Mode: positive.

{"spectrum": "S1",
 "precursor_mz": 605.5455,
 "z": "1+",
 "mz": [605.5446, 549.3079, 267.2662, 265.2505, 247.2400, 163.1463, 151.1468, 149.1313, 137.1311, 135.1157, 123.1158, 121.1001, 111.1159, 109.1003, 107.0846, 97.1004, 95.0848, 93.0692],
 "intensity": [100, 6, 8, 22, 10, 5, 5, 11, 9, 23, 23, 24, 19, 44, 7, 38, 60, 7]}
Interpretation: Likely formula C39H74O5 ([M+H-H2O]+, ion C39H73O4+). Likely class: Glycerolipids. Eluted at 34.7 min.
Fragment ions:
93.0692 C7H9+
95.0848 C7H11+
97.1004 C7H13+
107.0846 C8H11+
109.1003 C8H13+
111.1159 C8H15+
121.1001 C9H13+
123.1158 C9H15+
135.1157 C10H15+
137.1311 C10H17+
149.1313 C11H17+
151.1468 C11H19+
163.1463 C12H19+
247.2400 C18H31+
265.2505 C18H33O+
267.2662 C18H35O+
605.5446 C39H73O4+ precursor

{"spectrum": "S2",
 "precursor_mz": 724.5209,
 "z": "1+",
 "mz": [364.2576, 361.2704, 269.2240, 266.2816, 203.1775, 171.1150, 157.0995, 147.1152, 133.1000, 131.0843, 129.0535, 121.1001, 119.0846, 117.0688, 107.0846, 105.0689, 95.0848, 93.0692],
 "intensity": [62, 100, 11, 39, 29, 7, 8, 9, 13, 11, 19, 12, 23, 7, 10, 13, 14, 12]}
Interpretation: The ion is C41H75NO7P+. Likely class: Glycerophospholipids. Eluted at 44.1 min.
Fragment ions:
93.0692 C7H9+
95.0848 C7H11+
105.0689 C8H9+
107.0846 C8H11+
117.0688 C9H9+
119.0846 C9H11+
121.1001 C9H13+
129.0535 C6H9O3+
131.0843 C10H11+
133.1000 C10H13+
147.1152 C11H15+
157.0995 C12H13+
171.1150 C13H15+
203.1775 C15H23+
266.2816 C18H36N+
269.2240 C20H29+
361.2704 C23H37O3+
364.2576 C18H39NO4P+

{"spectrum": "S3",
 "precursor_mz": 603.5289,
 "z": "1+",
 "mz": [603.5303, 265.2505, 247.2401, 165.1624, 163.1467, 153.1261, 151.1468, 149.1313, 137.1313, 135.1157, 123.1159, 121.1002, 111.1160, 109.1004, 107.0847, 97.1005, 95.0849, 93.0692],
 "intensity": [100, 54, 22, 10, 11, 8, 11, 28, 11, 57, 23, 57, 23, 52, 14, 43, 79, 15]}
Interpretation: Likely formula C39H72O5 ([M+H-H2O]+, ion C39H71O4+). Likely class: Glycerolipids. Eluted at 44.9 min.
Fragment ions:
93.0692 C7H9+
95.0849 C7H11+
97.1005 C7H13+
107.0847 C8H11+
109.1004 C8H13+
111.1160 C8H15+
121.1002 C9H13+
123.1159 C9H15+
135.1157 C10H15+
137.1313 C10H17+
149.1313 C11H17+
151.1468 C11H19+
153.1261 C10H17O+
163.1467 C12H19+
165.1624 C12H21+
247.2401 C18H31+
265.2505 C18H33O+
603.5303 C39H71O4+ precursor

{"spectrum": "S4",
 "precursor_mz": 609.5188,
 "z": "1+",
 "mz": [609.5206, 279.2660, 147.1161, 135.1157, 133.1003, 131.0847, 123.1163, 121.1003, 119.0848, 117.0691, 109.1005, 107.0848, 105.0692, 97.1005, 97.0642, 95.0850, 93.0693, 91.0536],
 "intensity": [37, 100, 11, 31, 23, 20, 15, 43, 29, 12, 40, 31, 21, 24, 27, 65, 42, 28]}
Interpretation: Best formula C41H68O3 as [M+H]+; not identified further. Eluted at 43.4 min.
Fragment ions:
91.0536 C7H7+
93.0693 C7H9+
95.0850 C7H11+
97.0642 C6H9O+
97.1005 C7H13+
105.0692 C8H9+
107.0848 C8H11+
109.1005 C8H13+
117.0691 C9H9+
119.0848 C9H11+
121.1003 C9H13+
123.1163 C9H15+
131.0847 C10H11+
133.1003 C10H13+
135.1157 C10H15+
147.1161 C11H15+
279.2660 C19H35O+
609.5206 C41H69O3+ precursor

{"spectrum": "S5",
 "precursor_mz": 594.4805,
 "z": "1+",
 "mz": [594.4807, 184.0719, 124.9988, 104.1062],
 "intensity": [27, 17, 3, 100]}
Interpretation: The ion is C32H69NO6P+. Likely class: Glycerophospholipids. Eluted at 36.4 min.
Fragment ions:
104.1062 C5H14NO+
184.0719 C5H15NO4P+
594.4807 C32H69NO6P+ precursor

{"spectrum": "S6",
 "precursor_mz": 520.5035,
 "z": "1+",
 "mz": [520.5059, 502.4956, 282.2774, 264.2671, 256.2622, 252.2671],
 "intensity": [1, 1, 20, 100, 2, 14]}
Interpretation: Head-group and chain ions give ceramide: Cer 18:1;O2/16:0, C34H67NO3, [M+H-H2O]+. Double-bond positions are not determined. Eluted at 44.1 min.
Fragment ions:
252.2671 C17H34N+
264.2671 C18H34N+
282.2774 C18H36NO+
520.5059 C34H66NO2+ precursor

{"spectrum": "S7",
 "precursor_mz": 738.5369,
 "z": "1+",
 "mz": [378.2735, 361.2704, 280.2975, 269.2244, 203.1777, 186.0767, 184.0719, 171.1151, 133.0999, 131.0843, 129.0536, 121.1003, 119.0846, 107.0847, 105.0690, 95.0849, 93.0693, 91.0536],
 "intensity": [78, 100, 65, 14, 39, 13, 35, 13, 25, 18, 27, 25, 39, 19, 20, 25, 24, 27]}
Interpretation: The ion is C42H77NO7P+. Likely class: Glycerophospholipids. Eluted at 44.8 min.
Fragment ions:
91.0536 C7H7+
93.0693 C7H9+
95.0849 C7H11+
105.0690 C8H9+
107.0847 C8H11+
119.0846 C9H11+
121.1003 C9H13+
129.0536 C6H9O3+
131.0843 C10H11+
133.0999 C10H13+
171.1151 C13H15+
184.0719 C5H15NO4P+
203.1777 C15H23+
269.2244 C20H29+
280.2975 C19H38N+
361.2704 C23H37O3+
378.2735 C19H41NO4P+

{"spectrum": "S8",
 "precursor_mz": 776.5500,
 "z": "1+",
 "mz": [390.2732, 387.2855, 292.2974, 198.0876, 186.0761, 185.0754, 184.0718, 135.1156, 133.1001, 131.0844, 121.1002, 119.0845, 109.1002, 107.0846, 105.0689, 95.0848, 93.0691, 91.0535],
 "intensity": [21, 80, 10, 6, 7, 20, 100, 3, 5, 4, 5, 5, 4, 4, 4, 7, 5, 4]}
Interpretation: The ion is C45H79NO7P+. Likely class: Glycerophospholipids. Eluted at 44.4 min.
Fragment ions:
91.0535 C7H7+
93.0691 C7H9+
95.0848 C7H11+
109.1002 C8H13+
119.0845 C9H11+
121.1002 C9H13+
131.0844 C10H11+
133.1001 C10H13+
184.0718 C5H15NO4P+
198.0876 C6H17NO4P+
292.2974 C20H38N+
387.2855 C25H39O3+
390.2732 C20H41NO4P+

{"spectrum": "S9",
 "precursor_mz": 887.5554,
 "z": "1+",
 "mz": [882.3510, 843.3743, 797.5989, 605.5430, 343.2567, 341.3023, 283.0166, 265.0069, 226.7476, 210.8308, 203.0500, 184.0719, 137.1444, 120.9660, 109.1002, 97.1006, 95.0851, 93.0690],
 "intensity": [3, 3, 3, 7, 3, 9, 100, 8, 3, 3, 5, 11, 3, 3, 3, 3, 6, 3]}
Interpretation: Likely formula C45H85O13P ([M+Na]+, ion C45H85NaO13P+). Likely class: Glycerophospholipids. Eluted at 35.6 min.
Fragment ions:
95.0851 C7H11+
184.0719 C9H12O4+•
203.0500 C6H12NaO6+
265.0069 C6H11NaO8P+
283.0166 C6H13NaO9P+
341.3023 C21H41O3+

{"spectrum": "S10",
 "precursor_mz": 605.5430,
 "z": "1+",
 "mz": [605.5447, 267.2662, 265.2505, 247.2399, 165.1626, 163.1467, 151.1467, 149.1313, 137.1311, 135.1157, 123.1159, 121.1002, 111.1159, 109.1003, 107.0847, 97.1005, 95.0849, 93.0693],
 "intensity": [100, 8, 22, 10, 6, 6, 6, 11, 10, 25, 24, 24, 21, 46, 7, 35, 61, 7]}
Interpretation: Likely formula C39H74O5 ([M+H-H2O]+, ion C39H73O4+). Likely class: Glycerolipids. Eluted at 39.5 min.
Fragment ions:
93.0693 C7H9+
95.0849 C7H11+
97.1005 C7H13+
107.0847 C8H11+
109.1003 C8H13+
111.1159 C8H15+
121.1002 C9H13+
123.1159 C9H15+
135.1157 C10H15+
137.1311 C10H17+
149.1313 C11H17+
151.1467 C11H19+
163.1467 C12H19+
165.1626 C12H21+
247.2399 C18H31+
265.2505 C18H33O+
267.2662 C18H35O+
605.5447 C39H73O4+ precursor

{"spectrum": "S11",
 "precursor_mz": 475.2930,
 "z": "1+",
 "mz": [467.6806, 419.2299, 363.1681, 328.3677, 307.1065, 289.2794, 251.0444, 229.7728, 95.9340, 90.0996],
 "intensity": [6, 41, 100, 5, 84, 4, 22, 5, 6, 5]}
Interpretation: Likely formula C28H43O4P ([M+H]+, ion C28H44O4P+). Likely class: Organic phosphoric acids and derivatives. Eluted at 40.0 min.
Possible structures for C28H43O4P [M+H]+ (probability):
bis(2,4-ditert-butylphenyl) hydrogen phosphate, CC(C)(C)c1ccc(OP(=O)(O)Oc2ccc(C(C)(C)C)cc2C(C)(C)C)c(C(C)(C)C)c1 (35%)
other (65%)
Fragment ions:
251.0444 C12H12O4P+
307.1065 C16H20O4P+
363.1681 C20H28O4P+
419.2299 C24H36O4P+ loss of C4H8

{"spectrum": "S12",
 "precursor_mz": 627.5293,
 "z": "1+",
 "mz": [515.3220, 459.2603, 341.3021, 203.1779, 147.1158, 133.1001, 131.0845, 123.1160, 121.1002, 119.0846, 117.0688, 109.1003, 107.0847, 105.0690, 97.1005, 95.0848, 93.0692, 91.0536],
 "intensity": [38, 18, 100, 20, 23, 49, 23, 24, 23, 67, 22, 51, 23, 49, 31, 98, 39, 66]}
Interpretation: Likely formula C41H72O5 ([M+H-H2O]+, ion C41H71O4+). Likely class: Glycerolipids. Eluted at 37.8 min.
Fragment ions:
91.0536 C7H7+
93.0692 C7H9+
95.0848 C7H11+
97.1005 C7H13+
105.0690 C8H9+
107.0847 C8H11+
109.1003 C8H13+
117.0688 C9H9+
119.0846 C9H11+
121.1002 C9H13+
123.1160 C9H15+
131.0845 C10H11+
133.1001 C10H13+
147.1158 C11H15+
203.1779 C15H23+
341.3021 C21H41O3+

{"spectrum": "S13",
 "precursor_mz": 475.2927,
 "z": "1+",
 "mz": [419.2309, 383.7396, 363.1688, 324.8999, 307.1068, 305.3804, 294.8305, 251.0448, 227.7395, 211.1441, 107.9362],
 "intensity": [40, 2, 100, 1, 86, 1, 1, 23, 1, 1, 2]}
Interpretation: Likely formula C28H43O4P ([M+H]+, ion C28H44O4P+). Likely class: Organic phosphoric acids and derivatives. Eluted at 38.9 min.
Possible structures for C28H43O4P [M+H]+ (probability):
bis(2,4-ditert-butylphenyl) hydrogen phosphate, CC(C)(C)c1ccc(OP(=O)(O)Oc2ccc(C(C)(C)C)cc2C(C)(C)C)c(C(C)(C)C)c1 (36%)
other (64%)
Fragment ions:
251.0448 C12H12O4P+
307.1068 C16H20O4P+
363.1688 C20H28O4P+
419.2309 C24H36O4P+ loss of C4H8

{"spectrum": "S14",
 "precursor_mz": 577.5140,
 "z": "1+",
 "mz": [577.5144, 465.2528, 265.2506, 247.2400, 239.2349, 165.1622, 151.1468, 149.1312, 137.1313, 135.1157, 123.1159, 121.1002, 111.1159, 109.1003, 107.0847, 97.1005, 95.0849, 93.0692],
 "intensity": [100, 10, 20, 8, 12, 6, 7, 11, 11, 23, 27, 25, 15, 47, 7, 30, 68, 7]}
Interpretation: The ion is C37H69O4+. Likely class: Glycerolipids. Eluted at 36.5 min.
Fragment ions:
93.0692 C7H9+
95.0849 C7H11+
97.1005 C7H13+
107.0847 C8H11+
109.1003 C8H13+
111.1159 C8H15+
121.1002 C9H13+
123.1159 C9H15+
135.1157 C10H15+
137.1313 C10H17+
149.1312 C11H17+
151.1468 C11H19+
165.1622 C12H21+
239.2349 C16H31O+
247.2400 C18H31+
265.2506 C18H33O+
577.5144 C37H69O4+ precursor

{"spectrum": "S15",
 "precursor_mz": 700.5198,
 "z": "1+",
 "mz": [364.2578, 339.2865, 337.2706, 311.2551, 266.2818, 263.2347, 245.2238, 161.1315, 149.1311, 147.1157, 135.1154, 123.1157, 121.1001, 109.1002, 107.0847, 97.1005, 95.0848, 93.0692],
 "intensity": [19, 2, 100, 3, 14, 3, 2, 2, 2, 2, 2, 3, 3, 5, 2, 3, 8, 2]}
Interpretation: The ion is C39H75NO7P+. Likely class: Glycerophospholipids. Eluted at 43.6 min.
Fragment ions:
95.0848 C7H11+
109.1002 C8H13+
266.2818 C18H36N+
337.2706 C21H37O3+
364.2578 C18H39NO4P+

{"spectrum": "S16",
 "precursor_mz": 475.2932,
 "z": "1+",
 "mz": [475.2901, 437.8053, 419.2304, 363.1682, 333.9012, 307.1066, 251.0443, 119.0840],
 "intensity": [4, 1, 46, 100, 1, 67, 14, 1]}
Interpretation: Likely formula C28H43O4P ([M+H]+, ion C28H44O4P+). Likely class: Organic phosphoric acids and derivatives. Eluted at 35.3 min.
Possible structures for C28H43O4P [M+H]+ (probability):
bis(2,4-ditert-butylphenyl) hydrogen phosphate, CC(C)(C)c1ccc(OP(=O)(O)Oc2ccc(C(C)(C)C)cc2C(C)(C)C)c(C(C)(C)C)c1 (36%)
other (64%)
Fragment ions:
251.0443 C12H12O4P+
307.1066 C16H20O4P+
363.1682 C20H28O4P+
419.2304 C24H36O4P+ loss of C4H8
475.2901 C28H44O4P+ precursor

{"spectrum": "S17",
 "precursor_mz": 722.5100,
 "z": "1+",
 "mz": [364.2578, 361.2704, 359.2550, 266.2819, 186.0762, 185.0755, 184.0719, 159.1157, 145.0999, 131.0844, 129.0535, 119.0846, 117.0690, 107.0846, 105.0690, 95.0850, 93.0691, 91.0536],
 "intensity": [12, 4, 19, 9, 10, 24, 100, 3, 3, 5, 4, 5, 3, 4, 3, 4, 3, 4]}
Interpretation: The ion is C41H73NO7P+. Likely class: Glycerophospholipids. Eluted at 38.8 min.
Fragment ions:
91.0536 C7H7+
119.0846 C9H11+
129.0535 C6H9O3+
131.0844 C10H11+
184.0719 C5H15NO4P+
266.2819 C18H36N+
359.2550 C23H35O3+
364.2578 C18H39NO4P+

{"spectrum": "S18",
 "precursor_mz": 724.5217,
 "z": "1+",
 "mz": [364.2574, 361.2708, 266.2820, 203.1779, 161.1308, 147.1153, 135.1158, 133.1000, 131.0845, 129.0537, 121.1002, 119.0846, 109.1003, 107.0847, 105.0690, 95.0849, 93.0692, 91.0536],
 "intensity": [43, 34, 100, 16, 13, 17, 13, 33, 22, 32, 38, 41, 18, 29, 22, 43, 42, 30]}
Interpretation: The ion is C41H75NO7P+. Likely class: Glycerophospholipids. Eluted at 42.1 min.
Fragment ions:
91.0536 C7H7+
93.0692 C7H9+
95.0849 C7H11+
105.0690 C8H9+
107.0847 C8H11+
109.1003 C8H13+
119.0846 C9H11+
121.1002 C9H13+
129.0537 C6H9O3+
131.0845 C10H11+
133.1000 C10H13+
135.1158 C10H15+
147.1153 C11H15+
161.1308 C12H17+
203.1779 C15H23+
266.2820 C18H36N+
361.2708 C23H37O3+
364.2574 C18H39NO4P+

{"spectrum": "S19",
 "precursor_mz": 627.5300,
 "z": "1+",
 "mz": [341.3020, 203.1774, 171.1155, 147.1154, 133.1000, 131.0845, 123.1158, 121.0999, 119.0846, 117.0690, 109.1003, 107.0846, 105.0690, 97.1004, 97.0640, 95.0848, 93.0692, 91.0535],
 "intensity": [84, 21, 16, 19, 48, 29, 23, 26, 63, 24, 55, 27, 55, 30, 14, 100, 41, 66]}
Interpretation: Likely formula C41H72O5 ([M+H-H2O]+, ion C41H71O4+). Likely class: Glycerolipids. Eluted at 35.9 min.
Fragment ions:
91.0535 C7H7+
93.0692 C7H9+
95.0848 C7H11+
97.0640 C6H9O+
97.1004 C7H13+
105.0690 C8H9+
107.0846 C8H11+
109.1003 C8H13+
117.0690 C9H9+
119.0846 C9H11+
121.0999 C9H13+
123.1158 C9H15+
131.0845 C10H11+
133.1000 C10H13+
147.1154 C11H15+
171.1155 C13H15+
203.1774 C15H23+
341.3020 C21H41O3+

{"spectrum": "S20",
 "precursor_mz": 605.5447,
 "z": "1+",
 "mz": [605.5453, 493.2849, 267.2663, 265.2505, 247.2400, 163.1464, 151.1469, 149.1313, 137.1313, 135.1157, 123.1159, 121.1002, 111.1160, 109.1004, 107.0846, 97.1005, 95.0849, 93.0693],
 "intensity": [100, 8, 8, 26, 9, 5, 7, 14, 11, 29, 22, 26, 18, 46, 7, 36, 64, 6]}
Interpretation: Likely formula C39H74O5 ([M+H-H2O]+, ion C39H73O4+). Likely class: Glycerolipids. Eluted at 38.4 min.
Fragment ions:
93.0693 C7H9+
95.0849 C7H11+
97.1005 C7H13+
107.0846 C8H11+
109.1004 C8H13+
111.1160 C8H15+
121.1002 C9H13+
123.1159 C9H15+
135.1157 C10H15+
137.1313 C10H17+
149.1313 C11H17+
151.1469 C11H19+
163.1464 C12H19+
247.2400 C18H31+
265.2505 C18H33O+
267.2663 C18H35O+
605.5453 C39H73O4+ precursor

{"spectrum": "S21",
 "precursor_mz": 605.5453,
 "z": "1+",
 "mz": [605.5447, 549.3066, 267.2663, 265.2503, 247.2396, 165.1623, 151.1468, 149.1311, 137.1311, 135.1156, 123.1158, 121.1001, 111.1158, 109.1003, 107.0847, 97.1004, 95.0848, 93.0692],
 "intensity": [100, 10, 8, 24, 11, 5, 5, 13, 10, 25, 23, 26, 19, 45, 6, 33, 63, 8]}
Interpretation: Likely formula C39H74O5 ([M+H-H2O]+, ion C39H73O4+). Likely class: Glycerolipids. Eluted at 35.7 min.
Fragment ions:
93.0692 C7H9+
95.0848 C7H11+
97.1004 C7H13+
107.0847 C8H11+
109.1003 C8H13+
111.1158 C8H15+
121.1001 C9H13+
123.1158 C9H15+
135.1156 C10H15+
137.1311 C10H17+
149.1311 C11H17+
151.1468 C11H19+
165.1623 C12H21+
247.2396 C18H31+
265.2503 C18H33O+
267.2663 C18H35O+
605.5447 C39H73O4+ precursor

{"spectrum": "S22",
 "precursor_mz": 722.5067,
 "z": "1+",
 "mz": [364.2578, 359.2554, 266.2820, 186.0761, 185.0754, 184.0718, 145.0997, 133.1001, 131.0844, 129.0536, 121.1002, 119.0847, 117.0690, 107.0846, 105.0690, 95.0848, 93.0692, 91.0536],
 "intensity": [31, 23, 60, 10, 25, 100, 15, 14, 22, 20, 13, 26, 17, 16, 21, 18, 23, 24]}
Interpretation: The ion is C41H73NO7P+. Likely class: Glycerophospholipids. Eluted at 39.8 min.
Fragment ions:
91.0536 C7H7+
93.0692 C7H9+
95.0848 C7H11+
105.0690 C8H9+
107.0846 C8H11+
117.0690 C9H9+
119.0847 C9H11+
121.1002 C9H13+
129.0536 C6H9O3+
131.0844 C10H11+
133.1001 C10H13+
145.0997 C11H13+
184.0718 C5H15NO4P+
266.2820 C18H36N+
359.2554 C23H35O3+
364.2578 C18H39NO4P+

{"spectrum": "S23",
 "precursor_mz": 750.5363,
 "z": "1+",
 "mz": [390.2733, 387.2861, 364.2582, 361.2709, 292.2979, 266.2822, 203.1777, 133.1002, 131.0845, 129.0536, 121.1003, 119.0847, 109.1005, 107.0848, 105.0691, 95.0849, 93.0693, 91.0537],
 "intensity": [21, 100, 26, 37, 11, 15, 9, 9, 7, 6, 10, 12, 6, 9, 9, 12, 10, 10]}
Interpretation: The ion is C43H77NO7P+. Likely class: Glycerophospholipids. Eluted at 43.2 min.
Fragment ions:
91.0537 C7H7+
93.0693 C7H9+
95.0849 C7H11+
105.0691 C8H9+
107.0848 C8H11+
109.1005 C8H13+
119.0847 C9H11+
121.1003 C9H13+
129.0536 C6H9O3+
131.0845 C10H11+
133.1002 C10H13+
203.1777 C15H23+
266.2822 C18H36N+
292.2979 C20H38N+
361.2709 C23H37O3+
364.2582 C18H39NO4P+
387.2861 C25H39O3+
390.2733 C20H41NO4P+

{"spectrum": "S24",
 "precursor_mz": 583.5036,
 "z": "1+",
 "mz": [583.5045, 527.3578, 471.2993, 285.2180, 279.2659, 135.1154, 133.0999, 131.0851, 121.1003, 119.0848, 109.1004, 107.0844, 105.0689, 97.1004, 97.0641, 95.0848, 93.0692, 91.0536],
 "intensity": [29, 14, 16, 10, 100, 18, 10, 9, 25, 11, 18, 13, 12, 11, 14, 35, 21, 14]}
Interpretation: Best formula C39H66O3 as [M+H]+; not identified further. Eluted at 43.0 min.
Fragment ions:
91.0536 C7H7+
93.0692 C7H9+
95.0848 C7H11+
97.0641 C6H9O+
97.1004 C7H13+
105.0689 C8H9+
107.0844 C8H11+
109.1004 C8H13+
119.0848 C9H11+
121.1003 C9H13+
131.0851 C10H11+
133.0999 C10H13+
135.1154 C10H15+
279.2659 C19H35O+
285.2180 C20H29O+
583.5045 C39H67O3+ precursor

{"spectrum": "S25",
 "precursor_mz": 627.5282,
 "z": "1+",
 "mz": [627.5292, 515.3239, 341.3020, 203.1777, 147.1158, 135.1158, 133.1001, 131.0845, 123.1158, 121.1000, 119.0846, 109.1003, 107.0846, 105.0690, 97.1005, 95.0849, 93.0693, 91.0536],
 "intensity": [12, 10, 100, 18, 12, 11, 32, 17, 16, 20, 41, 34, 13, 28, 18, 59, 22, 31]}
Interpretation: Likely formula C41H72O5 ([M+H-H2O]+, ion C41H71O4+). Likely class: Glycerolipids. Eluted at 41.5 min.
Fragment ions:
91.0536 C7H7+
93.0693 C7H9+
95.0849 C7H11+
97.1005 C7H13+
105.0690 C8H9+
107.0846 C8H11+
109.1003 C8H13+
119.0846 C9H11+
121.1000 C9H13+
123.1158 C9H15+
131.0845 C10H11+
133.1001 C10H13+
135.1158 C10H15+
147.1158 C11H15+
203.1777 C15H23+
341.3020 C21H41O3+
627.5292 C41H71O4+ precursor

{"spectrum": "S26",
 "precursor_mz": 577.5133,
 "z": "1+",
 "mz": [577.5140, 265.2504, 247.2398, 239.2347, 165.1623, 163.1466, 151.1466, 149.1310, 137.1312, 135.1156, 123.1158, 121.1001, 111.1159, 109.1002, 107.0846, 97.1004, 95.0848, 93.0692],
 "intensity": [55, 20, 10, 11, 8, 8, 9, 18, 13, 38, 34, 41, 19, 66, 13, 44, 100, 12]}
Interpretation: The ion is C37H69O4+. Likely class: Glycerolipids. Eluted at 44.7 min.
Fragment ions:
93.0692 C7H9+
95.0848 C7H11+
97.1004 C7H13+
107.0846 C8H11+
109.1002 C8H13+
111.1159 C8H15+
121.1001 C9H13+
123.1158 C9H15+
135.1156 C10H15+
137.1312 C10H17+
149.1310 C11H17+
151.1466 C11H19+
163.1466 C12H19+
165.1623 C12H21+
239.2347 C16H31O+
247.2398 C18H31+
265.2504 C18H33O+
577.5140 C37H69O4+ precursor

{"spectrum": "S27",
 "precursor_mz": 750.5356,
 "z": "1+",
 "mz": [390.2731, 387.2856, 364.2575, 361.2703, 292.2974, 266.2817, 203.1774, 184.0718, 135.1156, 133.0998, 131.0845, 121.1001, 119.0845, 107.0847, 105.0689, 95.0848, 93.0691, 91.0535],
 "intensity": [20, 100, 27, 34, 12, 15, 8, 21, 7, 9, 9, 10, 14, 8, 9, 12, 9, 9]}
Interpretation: The ion is C43H77NO7P+. Likely class: Glycerophospholipids. Eluted at 44.2 min.
Fragment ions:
91.0535 C7H7+
93.0691 C7H9+
95.0848 C7H11+
105.0689 C8H9+
107.0847 C8H11+
119.0845 C9H11+
121.1001 C9H13+
131.0845 C10H11+
133.0998 C10H13+
135.1156 C10H15+
184.0718 C5H15NO4P+
203.1774 C15H23+
266.2817 C18H36N+
292.2974 C20H38N+
361.2703 C23H37O3+
364.2575 C18H39NO4P+
387.2856 C25H39O3+
390.2731 C20H41NO4P+

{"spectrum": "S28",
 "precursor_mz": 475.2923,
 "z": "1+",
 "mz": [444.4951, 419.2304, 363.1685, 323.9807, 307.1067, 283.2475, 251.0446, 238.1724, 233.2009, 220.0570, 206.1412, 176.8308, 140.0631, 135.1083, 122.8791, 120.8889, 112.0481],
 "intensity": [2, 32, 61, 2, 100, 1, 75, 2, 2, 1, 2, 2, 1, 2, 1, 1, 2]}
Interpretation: Likely formula C28H43O4P ([M+H]+, ion C28H44O4P+). Likely class: Organic phosphoric acids and derivatives. Eluted at 37.4 min.
Possible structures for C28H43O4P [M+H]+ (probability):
bis(2,4-ditert-butylphenyl) hydrogen phosphate, CC(C)(C)c1ccc(OP(=O)(O)Oc2ccc(C(C)(C)C)cc2C(C)(C)C)c(C(C)(C)C)c1 (35%)
other (65%)
Fragment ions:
251.0446 C12H12O4P+
307.1067 C16H20O4P+
363.1685 C20H28O4P+
419.2304 C24H36O4P+ loss of C4H8

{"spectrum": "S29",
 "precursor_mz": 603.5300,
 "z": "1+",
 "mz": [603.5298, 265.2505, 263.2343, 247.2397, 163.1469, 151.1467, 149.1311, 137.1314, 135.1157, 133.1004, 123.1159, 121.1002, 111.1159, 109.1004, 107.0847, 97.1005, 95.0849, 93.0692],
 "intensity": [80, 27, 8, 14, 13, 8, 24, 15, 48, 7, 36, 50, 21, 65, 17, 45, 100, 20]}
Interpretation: Likely formula C39H72O5 ([M+H-H2O]+, ion C39H71O4+). Likely class: Glycerolipids. Eluted at 35.8 min.
Fragment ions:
93.0692 C7H9+
95.0849 C7H11+
97.1005 C7H13+
107.0847 C8H11+
109.1004 C8H13+
111.1159 C8H15+
121.1002 C9H13+
123.1159 C9H15+
133.1004 C10H13+
135.1157 C10H15+
137.1314 C10H17+
149.1311 C11H17+
151.1467 C11H19+
163.1469 C12H19+
247.2397 C18H31+
263.2343 C18H31O+
265.2505 C18H33O+
603.5298 C39H71O4+ precursor

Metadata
Source: Homo sapiens
MS platform: LTQ Orbitrap Velos
Preparation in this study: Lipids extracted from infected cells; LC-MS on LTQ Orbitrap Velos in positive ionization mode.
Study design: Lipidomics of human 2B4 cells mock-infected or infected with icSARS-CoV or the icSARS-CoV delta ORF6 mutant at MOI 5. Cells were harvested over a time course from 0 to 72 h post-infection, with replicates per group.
Sample metadata: method: lipidomics, positive ionization, LTQ Orbitrap Velos; dose: MOI 5; strain: 2B4; treatment: icSARS-CoV infection; time: 24 h post-infection; material: cells
Title: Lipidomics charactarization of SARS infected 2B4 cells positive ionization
